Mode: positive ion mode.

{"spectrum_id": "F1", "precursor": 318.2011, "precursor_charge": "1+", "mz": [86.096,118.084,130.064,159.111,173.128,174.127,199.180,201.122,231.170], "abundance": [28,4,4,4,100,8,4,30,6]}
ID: Ion C14H28N3O5+, likely [M+H]+ of C14H27N3O5; structure open. Class: Carboxylic acids and derivatives. tR 124 s.
Fragment ions: m/z 86.096 C5H12N+ | m/z 130.064 C9H8N+ | m/z 159.111 C7H15N2O2+ | m/z 173.128 C8H17N2O2+ | m/z 174.127 C12H16N+ | m/z 199.180 C11H23N2O+ | m/z 201.122 C9H17N2O3+ | m/z 231.170 C11H23N2O3+ loss of C3H5NO2
Chance of each structure for C14H27N3O5 [M+H]+: Ser-Leu-Val, CC(C)CC(NC(=O)C(N)CO)C(=O)NC(C(=O)O)C(C)C 19% | Ser-Ile-Val, CCC(C)C(NC(=O)C(N)CO)C(=O)NC(C(=O)O)C(C)C 11% | other 70%

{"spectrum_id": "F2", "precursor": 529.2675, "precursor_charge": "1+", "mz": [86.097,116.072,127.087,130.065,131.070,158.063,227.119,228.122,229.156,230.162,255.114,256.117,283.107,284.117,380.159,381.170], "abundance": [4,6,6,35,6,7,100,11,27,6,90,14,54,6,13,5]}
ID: Composition C27H37N4O7+; not identified further. This ion alone may not settle the call. tR 183 s.
Fragment ions: m/z 86.097 C5H12N+ | m/z 116.072 C5H10NO2+ | m/z 127.087 C6H11N2O+ | m/z 130.065 C9H8N+ | m/z 227.119 C14H15N2O+ | m/z 283.107 C16H15N2O3+ | m/z 284.117 C19H14N3+ | m/z 380.159 C21H22N3O4+

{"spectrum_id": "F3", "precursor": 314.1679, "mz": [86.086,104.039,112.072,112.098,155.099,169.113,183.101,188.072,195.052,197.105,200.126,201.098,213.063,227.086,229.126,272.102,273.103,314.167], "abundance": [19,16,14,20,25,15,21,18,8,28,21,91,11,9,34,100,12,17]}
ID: Unassigned. tR 137 s.

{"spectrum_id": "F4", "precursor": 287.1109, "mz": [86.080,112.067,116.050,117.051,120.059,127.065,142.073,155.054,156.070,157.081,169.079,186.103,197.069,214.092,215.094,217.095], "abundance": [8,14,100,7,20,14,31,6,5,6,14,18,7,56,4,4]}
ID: Unassigned. tR 140 s.

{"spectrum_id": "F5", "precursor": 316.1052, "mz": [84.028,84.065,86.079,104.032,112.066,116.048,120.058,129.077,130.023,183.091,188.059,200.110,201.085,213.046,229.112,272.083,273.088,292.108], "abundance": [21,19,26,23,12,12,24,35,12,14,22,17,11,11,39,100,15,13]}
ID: Not annotated. tR 141 s.

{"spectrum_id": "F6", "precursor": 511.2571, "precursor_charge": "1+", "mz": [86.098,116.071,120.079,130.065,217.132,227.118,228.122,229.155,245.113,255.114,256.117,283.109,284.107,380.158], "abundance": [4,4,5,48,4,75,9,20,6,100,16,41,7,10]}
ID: Ion C27H35N4O6+, likely [M+H]+ of C27H34N4O6; structure open. tR 182 s.
Fragment ions: m/z 116.071 C5H10NO2+ | m/z 120.079 C8H10N+ | m/z 130.065 C9H8N+ | m/z 217.132 C13H17N2O+ | m/z 227.118 C14H15N2O+ | m/z 229.155 C11H21N2O3+ | m/z 245.113 C10H17N2O5+ | m/z 283.109 C16H15N2O3+ | m/z 380.158 C21H22N3O4+

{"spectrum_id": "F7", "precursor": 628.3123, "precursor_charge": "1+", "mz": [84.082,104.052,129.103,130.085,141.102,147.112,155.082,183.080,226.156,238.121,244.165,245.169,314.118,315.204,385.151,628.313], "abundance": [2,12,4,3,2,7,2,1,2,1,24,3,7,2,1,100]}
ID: Ion C27H46N7O8S+, likely [M+H]+ of C27H45N7O8S; structure open. tR 81 s.
Fragment ions: m/z 84.082 C5H10N+ | m/z 104.052 C4H10NS+ | m/z 129.103 C6H13N2O+ | m/z 130.085 C6H12NO2+ | m/z 141.102 C7H13N2O+ | m/z 147.112 C6H15N2O2+ | m/z 155.082 C7H11N2O2+ | m/z 244.165 C11H22N3O3+ | m/z 628.313 C27H46N7O8S+ precursor
Chance of each structure for C27H45N7O8S [M+H]+: CSCCC(NC(=O)C(C)NC(=O)C1CCC(=O)N1)C(=O)NC(C)C(=O)N1CCCC1C(=O)NC(CCCCN)C(=O)O (in silico) 20% | other 80%

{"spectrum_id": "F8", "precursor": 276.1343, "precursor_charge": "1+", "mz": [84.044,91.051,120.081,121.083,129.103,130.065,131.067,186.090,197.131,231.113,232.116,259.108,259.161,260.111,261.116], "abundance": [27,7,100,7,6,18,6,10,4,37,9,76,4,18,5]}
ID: Composition C14H18N3O3+; not identified further. tR 99 s.
Fragment ions: m/z 84.044 C4H6NO+ | m/z 91.051 C2H7N2O2+ | m/z 120.081 C8H10N+ | m/z 129.103 C6H13N2O+ | m/z 130.065 C9H8N+ | m/z 186.090 C12H12NO+ loss of C2H6N2O2 | m/z 231.113 C13H15N2O2+ loss of CH3NO | m/z 259.108 C14H15N2O3+ loss of NH3

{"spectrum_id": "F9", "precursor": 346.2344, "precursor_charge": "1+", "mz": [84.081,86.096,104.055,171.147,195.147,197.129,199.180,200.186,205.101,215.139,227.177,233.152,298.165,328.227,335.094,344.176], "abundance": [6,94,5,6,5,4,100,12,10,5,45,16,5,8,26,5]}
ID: Ion C16H32N3O5+, likely [M+H]+ of C16H31N3O5; structure open. Class: Polypeptides. tR 94 s.
Fragment ions: m/z 84.081 C5H10N+ | m/z 86.096 C5H12N+ | m/z 195.147 C11H19N2O+ | m/z 197.129 C10H17N2O2+ | m/z 199.180 C11H23N2O+ | m/z 215.139 C10H19N2O3+ | m/z 227.177 C12H23N2O2+

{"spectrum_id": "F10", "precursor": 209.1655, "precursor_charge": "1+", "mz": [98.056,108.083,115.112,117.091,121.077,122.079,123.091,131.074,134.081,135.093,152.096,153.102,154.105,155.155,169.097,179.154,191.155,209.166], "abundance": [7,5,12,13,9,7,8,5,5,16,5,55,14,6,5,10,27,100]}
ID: Ion C12H21N2O+, likely [M+H]+ of C12H20N2O; structure open. tR 185 s.
Fragment ions: m/z 115.112 C7H15O+ loss of C5H6N2 | m/z 121.077 C7H9N2+ loss of C5H12O | m/z 123.091 C7H11N2+ loss of C5H10O | m/z 135.093 C8H11N2+ loss of C4H10O | m/z 153.102 C8H13N2O+ loss of C4H8 | m/z 155.155 C9H19N2+ loss of C3H2O | m/z 179.154 C11H19N2+ loss of CH2O | m/z 191.155 C12H19N2+ loss of H2O | m/z 209.166 C12H21N2O+ precursor
Chance of each structure for C12H20N2O [M+H]+: [4-[butyl(methyl)amino]-6-methyl-3-pyridinyl]methanol, CCCCN(C)c1cc(C)ncc1CO 9% | Cc1cc(N(C)CC(C)C)c(CO)cn1 9% | other 82%

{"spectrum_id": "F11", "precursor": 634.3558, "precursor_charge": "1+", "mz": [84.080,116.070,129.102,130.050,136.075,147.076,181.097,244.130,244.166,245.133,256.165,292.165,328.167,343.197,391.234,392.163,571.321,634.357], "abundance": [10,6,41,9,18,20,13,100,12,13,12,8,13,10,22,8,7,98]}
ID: Ion C30H48N7O8+, likely [M+H]+ of C30H47N7O8; structure open. tR 89 s.
Fragment ions: m/z 84.080 C5H10N+ | m/z 116.070 C5H10NO2+ | m/z 129.102 C6H13N2O+ | m/z 130.050 C5H8NO3+ | m/z 136.075 C8H10NO+ | m/z 147.076 C5H11N2O3+ | m/z 181.097 C9H13N2O2+ | m/z 256.165 C12H22N3O3+ | m/z 292.165 C15H22N3O3+ | m/z 343.197 C15H27N4O5+ | m/z 571.321 C29H43N6O6+ loss of CH5NO2 | m/z 634.357 C30H48N7O8+ precursor
Chance of each structure for C30H47N7O8 [M+H]+: CC(C)C(NC(=O)C(CCCCN)NC(=O)C(N)Cc1ccc(O)cc1)C(=O)N1CCCC1C(=O)NC(CCC(N)=O)C(=O)O (in silico) 12% | CC(C)C(NC(=O)C(Cc1ccc(O)cc1)NC(=O)C(N)CCCCN)C(=O)N1CCCC1C(=O)NC(CCC(N)=O)C(=O)O (in silico) 3% | other 85%

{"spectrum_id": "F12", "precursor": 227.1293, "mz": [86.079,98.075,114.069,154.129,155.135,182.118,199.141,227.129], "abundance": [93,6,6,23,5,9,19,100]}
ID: Not annotated. tR 169 s.

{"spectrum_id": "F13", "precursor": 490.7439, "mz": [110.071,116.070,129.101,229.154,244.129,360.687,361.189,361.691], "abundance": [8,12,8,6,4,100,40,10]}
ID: No annotation. tR 83 s.

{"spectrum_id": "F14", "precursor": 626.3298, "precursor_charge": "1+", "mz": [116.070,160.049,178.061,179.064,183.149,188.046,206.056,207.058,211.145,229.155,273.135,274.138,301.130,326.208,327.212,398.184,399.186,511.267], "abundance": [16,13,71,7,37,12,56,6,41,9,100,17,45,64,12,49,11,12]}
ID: Ion C31H44N7O7+, likely [M+H]+ of C31H43N7O7; structure open. tR 187 s.
Fragment ions: m/z 116.070 C5H10NO2+ | m/z 160.049 C8H6N3O+ | m/z 178.061 C8H8N3O2+ | m/z 183.149 C10H19N2O+ | m/z 188.046 C9H6N3O2+ | m/z 206.056 C9H8N3O3+ | m/z 211.145 C11H19N2O2+ | m/z 229.155 C11H21N2O3+ | m/z 398.184 C20H24N5O4+

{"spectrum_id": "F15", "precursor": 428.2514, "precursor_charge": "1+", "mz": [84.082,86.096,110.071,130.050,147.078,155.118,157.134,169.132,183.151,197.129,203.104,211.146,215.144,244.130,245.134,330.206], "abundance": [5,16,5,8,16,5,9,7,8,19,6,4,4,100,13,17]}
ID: Ion C19H34N5O6+, likely [M+H]+ of C19H33N5O6; structure open. Class: Polypeptides. tR 128 s.
Fragment ions: m/z 84.082 C5H10N+ | m/z 86.096 C5H12N+ | m/z 110.071 C5H8N3+ | m/z 130.050 C5H8NO3+ | m/z 147.078 C5H11N2O3+ | m/z 155.118 C8H15N2O+ | m/z 157.134 C8H17N2O+ | m/z 183.151 C10H19N2O+ | m/z 197.129 C10H17N2O2+ | m/z 203.104 C8H15N2O4+ | m/z 211.146 C16H19+ | m/z 215.144 C15H19O+
Chance of each structure for C19H33N5O6 [M+H]+: CCC(C)C(NC(=O)C(C)N)C(=O)N1CCCC1C(=O)NC(CCC(N)=O)C(=O)O (in silico) 8% | CC(C)CC(NC(=O)C(C)N)C(=O)N1CCCC1C(=O)NC(CCC(N)=O)C(=O)O (in silico) 5% | other 87%

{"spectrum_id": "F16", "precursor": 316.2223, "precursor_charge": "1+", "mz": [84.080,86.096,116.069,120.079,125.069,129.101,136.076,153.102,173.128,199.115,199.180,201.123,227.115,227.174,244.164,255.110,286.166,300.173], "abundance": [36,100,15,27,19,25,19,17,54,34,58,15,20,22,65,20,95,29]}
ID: Ion C15H30N3O4+, likely [M+H]+ of C15H29N3O4; structure open. tR 104 s.
Fragment ions: m/z 84.080 C5H10N+ | m/z 86.096 C5H12N+ | m/z 116.069 C5H10NO2+ | m/z 120.079 C8H10N+ | m/z 125.069 C6H9N2O+ | m/z 129.101 C6H13N2O+ | m/z 136.076 C8H10NO+ | m/z 153.102 C8H13N2O+ | m/z 173.128 C8H17N2O2+ | m/z 199.180 C11H23N2O+ | m/z 201.123 C9H17N2O3+ | m/z 227.174 C12H23N2O2+ loss of C3H7NO2 | m/z 244.164 C11H22N3O3+ loss of C4H8O

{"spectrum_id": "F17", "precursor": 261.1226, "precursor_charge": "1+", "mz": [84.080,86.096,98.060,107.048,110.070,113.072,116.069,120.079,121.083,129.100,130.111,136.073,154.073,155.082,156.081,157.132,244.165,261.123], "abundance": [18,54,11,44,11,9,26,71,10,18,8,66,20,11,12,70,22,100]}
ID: Composition C14H17N2O3+; not identified further. Possibly formed in the source. tR 105 s.
Fragment ions: m/z 84.080 C5H10N+ | m/z 86.096 C5H12N+ | m/z 98.060 C5H8NO+ | m/z 107.048 C7H7O+ | m/z 113.072 C5H9N2O+ | m/z 116.069 C5H10NO2+ | m/z 155.082 C7H11N2O2+ | m/z 156.081 C11H10N+ | m/z 261.123 C14H17N2O3+ precursor

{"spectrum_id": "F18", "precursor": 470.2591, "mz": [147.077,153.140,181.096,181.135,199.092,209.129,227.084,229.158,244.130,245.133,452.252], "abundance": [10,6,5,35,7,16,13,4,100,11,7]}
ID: Not annotated. tR 114 s.

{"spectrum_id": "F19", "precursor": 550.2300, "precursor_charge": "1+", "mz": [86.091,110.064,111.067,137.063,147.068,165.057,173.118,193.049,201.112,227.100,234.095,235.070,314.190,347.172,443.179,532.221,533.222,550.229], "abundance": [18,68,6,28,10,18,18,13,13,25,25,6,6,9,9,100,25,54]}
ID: Best formula C27H26F3N9O as [M+H]+; not identified further. tR 134 s.
Fragment ions: m/z 147.068 C4H8FN4O+ | m/z 173.118 C7H14FN4+ | m/z 227.100 C11H13F2N2O+ | m/z 234.095 C8H11F3N5+ | m/z 235.070 C12H7N6+ | m/z 532.221 C27H25F3N9+ loss of H2O | m/z 550.229 C27H27F3N9O+ precursor

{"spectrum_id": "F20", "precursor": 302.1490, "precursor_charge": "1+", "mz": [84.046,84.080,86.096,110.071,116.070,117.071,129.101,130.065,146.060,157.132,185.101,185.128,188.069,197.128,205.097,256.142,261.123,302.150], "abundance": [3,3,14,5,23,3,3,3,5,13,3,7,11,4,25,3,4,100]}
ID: Composition C16H20N3O3+; not identified further. Class: Carboxylic acids and derivatives. tR 103 s.
Fragment ions: m/z 84.046 C4H6NO+ | m/z 84.080 C5H10N+ | m/z 86.096 C5H12N+ | m/z 110.071 C5H8N3+ | m/z 116.070 C5H10NO2+ | m/z 129.101 C6H13N2O+ | m/z 130.065 C9H8N+ | m/z 146.060 C9H8NO+ | m/z 188.069 C11H10NO2+ | m/z 197.128 C10H17N2O2+ | m/z 205.097 C11H13N2O2+ loss of C5H7NO | m/z 256.142 C15H18N3O+ loss of CH2O2 | m/z 261.123 C14H17N2O3+ loss of C2H3N | m/z 302.150 C16H20N3O3+ precursor

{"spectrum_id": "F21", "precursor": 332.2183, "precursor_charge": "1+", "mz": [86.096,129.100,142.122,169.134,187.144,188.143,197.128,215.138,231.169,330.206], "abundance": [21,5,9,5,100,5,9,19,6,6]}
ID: Ion C15H30N3O5+, likely [M+H]+ of C15H29N3O5; structure open. tR 97 s.
Fragment ions: m/z 86.096 C5H12N+ | m/z 129.100 C6H13N2O+ | m/z 142.122 C8H16NO+ | m/z 169.134 C9H17N2O+ | m/z 187.144 C9H19N2O2+ | m/z 188.143 C13H18N+ | m/z 197.128 C10H17N2O2+ | m/z 215.138 C10H19N2O3+ | m/z 231.169 C11H23N2O3+
Chance of each structure for C15H29N3O5 [M+H]+: Thr-Leu-Val, CC(C)CC(NC(=O)C(N)C(C)O)C(=O)NC(C(=O)O)C(C)C 16% | Thr-Ile-Val, CCC(C)C(NC(=O)C(N)C(C)O)C(=O)NC(C(=O)O)C(C)C 11% | other 73%

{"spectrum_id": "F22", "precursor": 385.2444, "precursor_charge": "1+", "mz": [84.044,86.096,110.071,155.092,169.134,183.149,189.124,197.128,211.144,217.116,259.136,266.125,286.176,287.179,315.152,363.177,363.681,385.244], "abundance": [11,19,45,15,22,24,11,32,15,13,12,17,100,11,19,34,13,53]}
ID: Ion C18H33N4O5+, likely [M+H]+ of C18H32N4O5; structure open. Class: Polypeptides. tR 120 s.
Fragment ions: m/z 84.044 C4H6NO+ | m/z 86.096 C5H12N+ | m/z 110.071 C5H8N3+ | m/z 155.092 C6H11N4O+ | m/z 169.134 C9H17N2O+ | m/z 183.149 C10H19N2O+ | m/z 189.124 C8H17N2O3+ | m/z 197.128 C10H17N2O2+ | m/z 211.144 C11H19N2O2+ | m/z 217.116 C9H17N2O4+ | m/z 286.176 C13H24N3O4+ loss of C5H9NO | m/z 385.244 C18H33N4O5+ precursor
Chance of each structure for C18H32N4O5 [M+H]+: CC(C)CC(NC(=O)C1CCCN1C(=O)C(N)C(C)C)C(=O)NCC(=O)O (in silico) 15% | CCC(C)C(NC(=O)C1CCCN1C(=O)C(N)C(C)C)C(=O)NCC(=O)O (in silico) 4% | other 81%

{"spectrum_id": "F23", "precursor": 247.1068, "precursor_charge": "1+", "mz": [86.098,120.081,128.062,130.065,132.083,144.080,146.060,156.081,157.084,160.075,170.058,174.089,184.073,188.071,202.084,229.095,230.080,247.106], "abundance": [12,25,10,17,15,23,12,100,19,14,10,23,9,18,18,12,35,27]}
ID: Ion C13H15N2O3+, likely [M+H]+ of C13H14N2O3; structure open. tR 80 s.
Fragment ions: m/z 120.081 C8H10N+ | m/z 130.065 C9H8N+ | m/z 144.080 C10H10N+ | m/z 146.060 C9H8NO+ | m/z 156.081 C11H10N+ loss of C2H5NO3 | m/z 160.075 C10H10NO+ loss of C3H5NO2 | m/z 170.058 C11H8NO+ loss of C2H7NO2 | m/z 174.089 C11H12NO+ loss of C2H3NO2 | m/z 184.073 C12H10NO+ loss of CH5NO2 | m/z 188.071 C11H10NO2+ loss of C2H5NO | m/z 202.084 C12H12NO2+ loss of CH3NO | m/z 229.095 C13H13N2O2+ loss of H2O | m/z 230.080 C13H12NO3+ loss of NH3 | m/z 247.106 C13H15N2O3+ precursor
Chance of each structure for C13H14N2O3 [M+H]+: O=C(O)C1Cc2c([nH]c3ccccc23)C(CO)N1 43% | 2-amino-5-(1H-indol-3-yl)-4-oxopentanoic acid, NC(CC(=O)Cc1c[nH]c2ccccc12)C(=O)O 4% | other 53%

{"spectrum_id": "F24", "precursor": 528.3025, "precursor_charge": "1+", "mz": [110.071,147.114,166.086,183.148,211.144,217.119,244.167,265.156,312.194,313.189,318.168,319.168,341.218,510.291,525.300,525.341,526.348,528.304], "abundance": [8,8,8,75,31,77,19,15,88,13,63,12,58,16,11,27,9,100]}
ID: Ion C24H42N5O8+, likely [M+H]+ of C24H41N5O8; structure open. Class: Polypeptides. tR 97 s.
Fragment ions: m/z 110.071 C5H8N3+ | m/z 147.114 C6H15N2O2+ | m/z 166.086 C9H12NO2+ | m/z 183.148 C10H19N2O+ | m/z 211.144 C11H19N2O2+ | m/z 217.119 C9H17N2O4+ | m/z 313.189 C14H25N4O4+ | m/z 510.291 C24H40N5O7+ loss of H2O | m/z 528.304 C24H42N5O8+ precursor

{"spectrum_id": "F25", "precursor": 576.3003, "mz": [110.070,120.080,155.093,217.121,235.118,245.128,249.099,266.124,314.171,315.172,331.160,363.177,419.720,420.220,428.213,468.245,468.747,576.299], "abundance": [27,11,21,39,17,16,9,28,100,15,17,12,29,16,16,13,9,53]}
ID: Unknown. tR 119 s.

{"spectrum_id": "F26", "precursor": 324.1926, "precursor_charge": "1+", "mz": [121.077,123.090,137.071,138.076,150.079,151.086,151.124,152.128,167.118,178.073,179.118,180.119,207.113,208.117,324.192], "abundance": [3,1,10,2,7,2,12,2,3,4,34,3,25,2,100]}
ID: Ion C16H26N3O4+, likely [M+H]+ of C16H25N3O4; structure open. Class: Carboxylic acids and derivatives. tR 179 s.
Fragment ions: m/z 121.077 C7H9N2+ | m/z 137.071 C7H9N2O+ | m/z 151.086 C8H11N2O+ | m/z 151.124 C9H15N2+ | m/z 167.118 C9H15N2O+ | m/z 179.118 C10H15N2O+ | m/z 207.113 C11H15N2O2+ | m/z 324.192 C16H26N3O4+ precursor

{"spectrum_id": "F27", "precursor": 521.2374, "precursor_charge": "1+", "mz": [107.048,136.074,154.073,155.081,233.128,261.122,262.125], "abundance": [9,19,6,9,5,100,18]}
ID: Composition C28H33N4O6+; not identified further. tR 84 s.
Fragment ions: m/z 107.048 C7H7O+ | m/z 136.074 C8H10NO+ | m/z 155.081 C7H11N2O2+ | m/z 233.128 C13H17N2O2+ | m/z 261.122 C14H17N2O3+

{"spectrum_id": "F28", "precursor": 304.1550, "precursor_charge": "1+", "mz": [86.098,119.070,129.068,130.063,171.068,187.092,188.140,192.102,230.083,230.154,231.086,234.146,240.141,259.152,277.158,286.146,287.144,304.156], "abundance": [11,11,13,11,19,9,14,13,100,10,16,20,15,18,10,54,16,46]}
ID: Ion C17H22NO4+, likely [M+H]+ of C17H21NO4; structure open. tR 186 s.
Fragment ions: m/z 119.070 C5H11O3+ | m/z 129.068 C10H9+ | m/z 192.102 C11H14NO2+ | m/z 230.083 C13H12NO3+ loss of C4H10O | m/z 230.154 C15H20NO+ loss of C2H2O3 | m/z 234.146 C14H20NO2+ loss of C3H2O2 | m/z 286.146 C17H20NO3+ loss of H2O | m/z 304.156 C17H22NO4+ precursor

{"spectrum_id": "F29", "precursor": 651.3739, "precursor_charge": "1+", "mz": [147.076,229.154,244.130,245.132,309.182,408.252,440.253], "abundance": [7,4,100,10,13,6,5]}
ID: Ion C31H51N6O9+, likely [M+H]+ of C31H50N6O9; structure open. tR 183 s.
Fragment ions: m/z 147.076 C5H11N2O3+ | m/z 229.154 C11H21N2O3+

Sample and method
Organism listed for the study: Escherichia coli
MS platform: maXis 4G
Study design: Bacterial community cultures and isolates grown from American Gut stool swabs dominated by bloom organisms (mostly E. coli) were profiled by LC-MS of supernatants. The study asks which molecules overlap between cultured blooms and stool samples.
Extract: solid-phase extraction, methanol eluate
Material: culture supernatant
Medium: tryptic soy broth
Dataset: AMG Bloom Attack
Repository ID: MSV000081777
